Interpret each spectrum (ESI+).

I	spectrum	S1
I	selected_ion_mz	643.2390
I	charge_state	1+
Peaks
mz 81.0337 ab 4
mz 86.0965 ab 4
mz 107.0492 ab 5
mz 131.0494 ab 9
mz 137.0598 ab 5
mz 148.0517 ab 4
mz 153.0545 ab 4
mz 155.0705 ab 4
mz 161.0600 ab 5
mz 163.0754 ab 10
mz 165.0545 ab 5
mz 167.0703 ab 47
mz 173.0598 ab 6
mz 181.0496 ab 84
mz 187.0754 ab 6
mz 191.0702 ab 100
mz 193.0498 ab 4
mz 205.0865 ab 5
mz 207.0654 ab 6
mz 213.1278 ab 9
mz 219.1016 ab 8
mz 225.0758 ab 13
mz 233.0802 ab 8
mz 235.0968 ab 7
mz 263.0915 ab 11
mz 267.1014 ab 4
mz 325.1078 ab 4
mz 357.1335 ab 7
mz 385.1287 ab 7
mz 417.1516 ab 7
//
HDPP-syringaresinol, C33H38O13, [M+H]+, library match (level 2). SMILES COc1cc(C(=O)C(CO)Oc2c(OC)cc(C3OCC4C(c5cc(OC)c(O)c(OC)c5)OCC34)cc2OC)cc(OC)c1O. tR 219 s.
Annotated peaks: m/z 81.0337 C5H5O+ | m/z 107.0492 C7H7O+ | m/z 131.0494 C9H7O+ | m/z 137.0598 C8H9O2+ | m/z 153.0545 C8H9O3+ | m/z 155.0705 C8H11O3+ | m/z 161.0600 C10H9O2+ | m/z 163.0754 C10H11O2+ | m/z 165.0545 C9H9O3+ | m/z 167.0703 C9H11O3+ | m/z 173.0598 C11H9O2+ | m/z 181.0496 C9H9O4+ | m/z 187.0754 C12H11O2+ | m/z 191.0702 C11H11O3+ | m/z 205.0865 C12H13O3+ | m/z 207.0654 C11H11O4+ | m/z 219.1016 C13H15O3+ | m/z 225.0758 C11H13O5+ | m/z 233.0802 C13H13O4+ | m/z 235.0968 C13H15O4+ | m/z 263.0915 C14H15O5+ | m/z 267.1014 C17H15O3+ | m/z 325.1078 C19H17O5+ | m/z 357.1335 C20H21O6+ | m/z 385.1287 C21H21O7+

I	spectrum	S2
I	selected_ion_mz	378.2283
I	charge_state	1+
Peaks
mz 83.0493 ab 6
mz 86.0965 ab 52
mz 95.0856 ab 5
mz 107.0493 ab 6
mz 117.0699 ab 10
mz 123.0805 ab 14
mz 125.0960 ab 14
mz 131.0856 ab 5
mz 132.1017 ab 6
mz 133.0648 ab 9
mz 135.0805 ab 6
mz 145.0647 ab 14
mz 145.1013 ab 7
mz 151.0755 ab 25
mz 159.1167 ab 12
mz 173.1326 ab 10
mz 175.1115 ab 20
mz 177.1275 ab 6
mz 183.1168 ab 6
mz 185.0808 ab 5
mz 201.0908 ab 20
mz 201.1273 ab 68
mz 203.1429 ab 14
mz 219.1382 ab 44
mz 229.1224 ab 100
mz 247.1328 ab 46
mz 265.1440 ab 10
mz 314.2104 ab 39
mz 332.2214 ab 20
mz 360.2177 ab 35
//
C21H32NO5+; most likely C21H31NO5 as [M+H]+. No structure assigned. tR 214 s.
Annotated peaks: m/z 83.0493 C5H7O+ | m/z 86.0965 C5H12N+ | m/z 95.0856 C7H11+ | m/z 107.0493 C7H7O+ | m/z 117.0699 C9H9+ | m/z 123.0805 C8H11O+ | m/z 125.0960 C8H13O+ | m/z 131.0856 C10H11+ | m/z 132.1017 C6H14NO2+ | m/z 133.0648 C9H9O+ | m/z 135.0805 C9H11O+ | m/z 145.0647 C10H9O+ | m/z 145.1013 C11H13+ | m/z 151.0755 C9H11O2+ | m/z 159.1167 C12H15+ | m/z 173.1326 C13H17+ | m/z 175.1115 C12H15O+ | m/z 177.1275 C12H17O+ | m/z 183.1168 C14H15+ | m/z 185.0808 C9H13O4+ | m/z 201.0908 C13H13O2+ | m/z 201.1273 C14H17O+ | m/z 203.1429 C14H19O+ | m/z 219.1382 C14H19O2+ | m/z 229.1224 C15H17O2+ | m/z 247.1328 C15H19O3+ | m/z 265.1440 C15H21O4+ | m/z 314.2104 C20H28NO2+ | m/z 332.2214 C20H30NO3+ | m/z 360.2177 C21H30NO4+

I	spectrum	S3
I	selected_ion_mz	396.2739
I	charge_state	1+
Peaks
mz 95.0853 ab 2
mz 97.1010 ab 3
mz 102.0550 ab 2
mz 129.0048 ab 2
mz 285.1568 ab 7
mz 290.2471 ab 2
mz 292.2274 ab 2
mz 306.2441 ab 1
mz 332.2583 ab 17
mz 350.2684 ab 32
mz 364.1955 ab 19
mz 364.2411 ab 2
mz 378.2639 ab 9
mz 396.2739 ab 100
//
Ion formula C22H38NO5+; adduct and structure open. tR 235 s.
Annotated peaks: m/z 95.0853 C7H11+ | m/z 97.1010 C7H13+ | m/z 102.0550 C4H8NO2+ | m/z 285.1568 C14H23NO5+• | m/z 290.2471 C19H32NO+ | m/z 292.2274 C18H30NO2+ | m/z 306.2441 C19H32NO2+ | m/z 332.2583 C21H34NO2+ | m/z 350.2684 C21H36NO3+ | m/z 378.2639 C22H36NO4+ | m/z 396.2739 C22H38NO5+ precursor

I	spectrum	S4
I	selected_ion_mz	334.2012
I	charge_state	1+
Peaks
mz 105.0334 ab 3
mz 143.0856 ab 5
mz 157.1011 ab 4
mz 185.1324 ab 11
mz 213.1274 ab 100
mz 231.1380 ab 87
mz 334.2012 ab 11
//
Ion formula C19H28NO4+; adduct and structure open. tR 215 s.
Annotated peaks: m/z 143.0856 C11H11+ | m/z 157.1011 C12H13+ | m/z 185.1324 C14H17+ | m/z 213.1274 C15H17O+ | m/z 231.1380 C15H19O2+ | m/z 334.2012 C19H28NO4+ precursor

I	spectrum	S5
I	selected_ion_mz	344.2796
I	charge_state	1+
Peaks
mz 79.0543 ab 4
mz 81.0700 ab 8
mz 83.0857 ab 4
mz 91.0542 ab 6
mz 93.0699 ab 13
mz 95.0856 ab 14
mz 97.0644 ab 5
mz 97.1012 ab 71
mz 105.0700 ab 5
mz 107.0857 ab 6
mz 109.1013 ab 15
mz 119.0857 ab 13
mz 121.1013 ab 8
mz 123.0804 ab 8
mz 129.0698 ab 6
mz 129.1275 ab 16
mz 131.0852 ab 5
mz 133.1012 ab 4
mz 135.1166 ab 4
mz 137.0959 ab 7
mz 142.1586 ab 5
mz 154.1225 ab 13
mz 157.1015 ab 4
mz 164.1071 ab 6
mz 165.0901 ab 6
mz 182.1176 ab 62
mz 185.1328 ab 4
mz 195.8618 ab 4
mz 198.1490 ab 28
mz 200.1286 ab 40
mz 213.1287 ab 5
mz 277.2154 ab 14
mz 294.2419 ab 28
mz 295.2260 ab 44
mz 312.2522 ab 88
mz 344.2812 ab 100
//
Ion formula C19H38NO4+; adduct and structure open. tR 237 s.
Annotated peaks: m/z 79.0543 C6H7+ | m/z 81.0700 C6H9+ | m/z 83.0857 C6H11+ | m/z 91.0542 C7H7+ | m/z 93.0699 C7H9+ | m/z 95.0856 C7H11+ | m/z 97.0644 C6H9O+ | m/z 97.1012 C7H13+ | m/z 105.0700 C8H9+ | m/z 107.0857 C8H11+ | m/z 109.1013 C8H13+ | m/z 119.0857 C9H11+ | m/z 121.1013 C9H13+ | m/z 123.0804 C8H11O+ | m/z 129.0698 C10H9+ | m/z 129.1275 C8H17O+ | m/z 131.0852 C10H11+ | m/z 133.1012 C10H13+ | m/z 135.1166 C10H15+ | m/z 137.0959 C9H13O+ | m/z 142.1586 C9H20N+ | m/z 154.1225 C9H16NO+ | m/z 157.1015 C12H13+ | m/z 164.1071 C10H14NO+ | m/z 165.0901 C10H13O2+ | m/z 182.1176 C10H16NO2+ | m/z 185.1328 C14H17+ | m/z 198.1490 C11H20NO2+ | m/z 200.1286 C10H18NO3+ | m/z 277.2154 C18H29O2+ | m/z 294.2419 C18H32NO2+ | m/z 295.2260 C18H31O3+ | m/z 312.2522 C18H34NO3+ | m/z 344.2812 C19H38NO4+ precursor

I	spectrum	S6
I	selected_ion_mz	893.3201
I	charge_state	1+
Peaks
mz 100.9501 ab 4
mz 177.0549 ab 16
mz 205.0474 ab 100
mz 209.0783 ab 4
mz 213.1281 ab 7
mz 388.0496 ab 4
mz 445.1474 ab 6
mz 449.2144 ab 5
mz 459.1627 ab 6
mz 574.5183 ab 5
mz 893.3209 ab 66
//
Not annotated. tR 215 s.

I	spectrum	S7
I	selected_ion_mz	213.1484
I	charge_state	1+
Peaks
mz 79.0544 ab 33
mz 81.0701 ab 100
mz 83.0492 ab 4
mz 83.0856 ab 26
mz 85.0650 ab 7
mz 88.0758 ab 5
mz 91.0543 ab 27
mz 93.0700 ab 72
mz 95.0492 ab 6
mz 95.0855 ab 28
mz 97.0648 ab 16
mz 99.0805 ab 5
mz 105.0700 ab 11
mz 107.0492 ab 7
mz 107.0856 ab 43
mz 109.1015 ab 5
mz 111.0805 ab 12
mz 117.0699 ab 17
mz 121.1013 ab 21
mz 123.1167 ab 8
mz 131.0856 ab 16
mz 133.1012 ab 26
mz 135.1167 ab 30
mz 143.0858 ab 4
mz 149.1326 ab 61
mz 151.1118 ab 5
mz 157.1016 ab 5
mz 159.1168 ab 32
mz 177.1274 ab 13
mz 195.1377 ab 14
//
Ion formula C12H21O3+; adduct and structure open. tR 226 s.
Annotated peaks: m/z 79.0544 C6H7+ | m/z 81.0701 C6H9+ | m/z 83.0492 C5H7O+ | m/z 83.0856 C6H11+ | m/z 85.0650 C5H9O+ | m/z 91.0543 C7H7+ | m/z 93.0700 C7H9+ | m/z 95.0492 C6H7O+ | m/z 95.0855 C7H11+ | m/z 97.0648 C6H9O+ | m/z 99.0805 C6H11O+ | m/z 105.0700 C8H9+ | m/z 107.0492 C7H7O+ | m/z 107.0856 C8H11+ | m/z 109.1015 C8H13+ | m/z 111.0805 C7H11O+ | m/z 117.0699 C9H9+ | m/z 121.1013 C9H13+ | m/z 123.1167 C9H15+ | m/z 131.0856 C10H11+ | m/z 133.1012 C10H13+ | m/z 135.1167 C10H15+ | m/z 143.0858 C11H11+ | m/z 149.1326 C11H17+ | m/z 151.1118 C10H15O+ | m/z 159.1168 C12H15+ | m/z 177.1274 C12H17O+ | m/z 195.1377 C12H19O2+

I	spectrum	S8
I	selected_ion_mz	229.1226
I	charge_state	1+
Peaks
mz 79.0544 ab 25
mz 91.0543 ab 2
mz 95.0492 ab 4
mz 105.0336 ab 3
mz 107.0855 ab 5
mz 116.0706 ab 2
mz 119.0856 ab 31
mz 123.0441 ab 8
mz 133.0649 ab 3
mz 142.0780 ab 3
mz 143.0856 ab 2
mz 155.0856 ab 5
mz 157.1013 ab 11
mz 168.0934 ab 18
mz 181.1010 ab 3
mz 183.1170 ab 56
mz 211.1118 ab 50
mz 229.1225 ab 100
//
Ion formula C15H17O2+; adduct and structure open. tR 218 s.
Annotated peaks: m/z 79.0544 C6H7+ | m/z 91.0543 C7H7+ | m/z 95.0492 C6H7O+ | m/z 105.0336 C7H5O+ | m/z 107.0855 C8H11+ | m/z 119.0856 C9H11+ | m/z 123.0441 C7H7O2+ | m/z 133.0649 C9H9O+ | m/z 155.0856 C12H11+ | m/z 157.1013 C12H13+ | m/z 168.0934 C13H12+• | m/z 181.1010 C14H13+ | m/z 183.1170 C14H15+ | m/z 211.1118 C15H15O+ | m/z 229.1225 C15H17O2+ precursor

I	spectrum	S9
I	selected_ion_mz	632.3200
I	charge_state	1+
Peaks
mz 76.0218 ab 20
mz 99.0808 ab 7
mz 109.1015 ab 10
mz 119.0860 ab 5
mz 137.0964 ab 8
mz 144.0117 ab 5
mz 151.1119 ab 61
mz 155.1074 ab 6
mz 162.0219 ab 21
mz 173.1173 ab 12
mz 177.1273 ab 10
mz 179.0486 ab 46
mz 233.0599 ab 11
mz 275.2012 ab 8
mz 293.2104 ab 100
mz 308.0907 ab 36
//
Ion formula C29H50N3O10S+; adduct and structure open. Class: Carboxylic acids and derivatives. tR 217 s.
Annotated peaks: m/z 76.0218 C2H6NS+ | m/z 99.0808 C6H11O+ | m/z 109.1015 C8H13+ | m/z 119.0860 C9H11+ | m/z 137.0964 C9H13O+ | m/z 144.0117 C5H6NO2S+ | m/z 151.1119 C10H15O+ | m/z 155.1074 C9H15O2+ | m/z 162.0219 C5H8NO3S+ | m/z 173.1173 C9H17O3+ | m/z 177.1273 C12H17O+ | m/z 275.2012 C18H27O2+ | m/z 293.2104 C18H29O3+

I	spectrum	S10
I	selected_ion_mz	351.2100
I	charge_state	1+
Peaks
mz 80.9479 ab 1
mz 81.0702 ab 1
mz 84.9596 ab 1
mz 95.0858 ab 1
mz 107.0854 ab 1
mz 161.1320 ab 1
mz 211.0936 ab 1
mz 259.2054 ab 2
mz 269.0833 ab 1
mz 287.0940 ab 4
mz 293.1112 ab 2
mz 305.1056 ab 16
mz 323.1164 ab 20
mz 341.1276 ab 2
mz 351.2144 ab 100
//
Not annotated. tR 237 s.

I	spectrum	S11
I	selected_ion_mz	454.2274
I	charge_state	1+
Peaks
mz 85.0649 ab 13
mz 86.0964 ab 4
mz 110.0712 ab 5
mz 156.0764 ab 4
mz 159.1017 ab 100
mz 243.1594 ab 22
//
C19H36NO11+; most likely C19H32O11 as [M+NH4]+. No structure assigned. tR 217 s.
Annotated peaks: m/z 85.0649 C5H9O+ | m/z 159.1017 C8H15O3+ | m/z 243.1594 C13H23O4+

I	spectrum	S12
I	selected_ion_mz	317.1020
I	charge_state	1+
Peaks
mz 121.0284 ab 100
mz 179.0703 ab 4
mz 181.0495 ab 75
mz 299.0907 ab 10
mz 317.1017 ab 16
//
C17H17O6+; most likely C17H16O6 as [M+H]+. No structure assigned. tR 221 s.
Annotated peaks: m/z 121.0284 C7H5O2+ | m/z 179.0703 C10H11O3+ | m/z 181.0495 C9H9O4+ | m/z 299.0907 C17H15O5+ | m/z 317.1017 C17H17O6+ precursor
Candidates for C17H16O6 [M+H]+, with the chance of each: COc1cc(O)c(C(=O)CC(=O)c2ccc(O)cc2)c(OC)c1: 24% | something else: 76%

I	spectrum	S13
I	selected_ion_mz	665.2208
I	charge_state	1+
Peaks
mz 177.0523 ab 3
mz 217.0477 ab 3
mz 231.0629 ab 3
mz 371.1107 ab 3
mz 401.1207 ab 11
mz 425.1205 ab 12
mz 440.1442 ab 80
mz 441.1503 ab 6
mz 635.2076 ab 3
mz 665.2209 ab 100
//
C33H38NaO13+; most likely C33H38O13 as [M+Na]+. No structure assigned. tR 218 s.
Annotated peaks: m/z 401.1207 C19H22NaO8+ | m/z 425.1205 C21H22NaO8+ | m/z 665.2209 C33H38NaO13+ precursor
Candidates for C33H38O13 [M+Na]+, with the chance of each: HDPP-syringaresinol, COc1cc(C(=O)C(CO)Oc2c(OC)cc(C3OCC4C(c5cc(OC)c(O)c(OC)c5)OCC34)cc2OC)cc(OC)c1O (in silico): 23% | something else: 77%

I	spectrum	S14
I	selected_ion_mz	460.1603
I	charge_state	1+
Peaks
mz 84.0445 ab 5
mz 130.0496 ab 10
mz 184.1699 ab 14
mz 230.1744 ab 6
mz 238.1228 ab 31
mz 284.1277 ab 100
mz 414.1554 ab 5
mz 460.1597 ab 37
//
Tentative composition C23H26NO9+. tR 216 s.
Annotated peaks: m/z 84.0445 C4H6NO+ | m/z 130.0496 C5H8NO3+ | m/z 238.1228 C16H16NO+ | m/z 284.1277 C17H18NO3+ | m/z 414.1554 C22H24NO7+ | m/z 460.1597 C23H26NO9+ precursor

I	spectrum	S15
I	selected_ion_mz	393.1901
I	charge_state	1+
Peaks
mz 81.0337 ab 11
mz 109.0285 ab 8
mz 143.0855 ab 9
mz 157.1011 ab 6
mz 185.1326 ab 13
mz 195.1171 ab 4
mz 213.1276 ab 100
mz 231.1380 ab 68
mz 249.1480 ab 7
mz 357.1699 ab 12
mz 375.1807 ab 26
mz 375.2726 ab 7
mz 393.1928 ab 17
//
Ion formula C21H29O7+; adduct and structure open. tR 230 s.
Annotated peaks: m/z 81.0337 C5H5O+ | m/z 109.0285 C6H5O2+ | m/z 143.0855 C11H11+ | m/z 157.1011 C12H13+ | m/z 185.1326 C14H17+ | m/z 213.1276 C15H17O+ | m/z 231.1380 C15H19O2+ | m/z 249.1480 C15H21O3+ | m/z 357.1699 C21H25O5+ | m/z 375.1807 C21H27O6+ | m/z 393.1928 C21H29O7+ precursor

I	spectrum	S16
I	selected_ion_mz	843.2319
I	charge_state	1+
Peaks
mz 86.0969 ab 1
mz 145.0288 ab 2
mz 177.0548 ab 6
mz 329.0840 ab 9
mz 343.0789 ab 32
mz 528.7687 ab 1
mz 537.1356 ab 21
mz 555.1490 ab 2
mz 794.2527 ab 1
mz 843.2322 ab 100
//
[M+Na]+ of C38H44O20: Smiglaside C (Not validated), COc1cc(C=CC(=O)OCC2OC(CO)(OC3OC(COC(C)=O)C(OC(C)=O)C(O)C3OC(C)=O)C(OC(=O)C=Cc3ccc(O)c(OC)c3)C2O)ccc1O, or an isomer much like it. tR 223 s.
Annotated peaks: m/z 145.0288 C9H5O2+ | m/z 177.0548 C10H9O3+ | m/z 329.0840 C12H18NaO9+ | m/z 343.0789 C16H16NaO7+ | m/z 537.1356 C26H26NaO11+ | m/z 843.2322 C38H44NaO20+ precursor
Candidates for C38H44O20 [M+Na]+, with the chance of each: Smiglaside C (Not validated), COc1cc(C=CC(=O)OCC2OC(CO)(OC3OC(COC(C)=O)C(OC(C)=O)C(O)C3OC(C)=O)C(OC(=O)C=Cc3ccc(O)c(OC)c3)C2O)ccc1O: 42% | COc1cc(C=CC(=O)OCC2OC(COC(C)=O)(OC3OC(COC(C)=O)C(O)C(O)C3OC(C)=O)C(OC(=O)C=Cc3ccc(O)c(OC)c3)C2O)ccc1O: 4% | something else: 54%

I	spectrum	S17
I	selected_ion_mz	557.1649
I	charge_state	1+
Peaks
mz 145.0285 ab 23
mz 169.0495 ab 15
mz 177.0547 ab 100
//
Ion formula C28H29O12+; adduct and structure open. Class: Cinnamic acids and derivatives. tR 213 s.
Annotated peaks: m/z 145.0285 C9H5O2+ | m/z 169.0495 C8H9O4+ | m/z 177.0547 C10H9O3+

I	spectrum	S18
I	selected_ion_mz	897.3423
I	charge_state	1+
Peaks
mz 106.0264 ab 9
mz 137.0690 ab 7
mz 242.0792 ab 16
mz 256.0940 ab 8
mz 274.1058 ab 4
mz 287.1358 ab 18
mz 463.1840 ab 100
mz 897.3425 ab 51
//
Unassigned. tR 225 s.

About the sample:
Source: Zea mays, Bacillus subtilis
Acquired on: Q-Exactive
Preparation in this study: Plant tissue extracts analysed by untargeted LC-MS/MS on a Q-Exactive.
Sample metadata: material: seed; time: time point T4
Data set: Corn Time Laps II
Keywords: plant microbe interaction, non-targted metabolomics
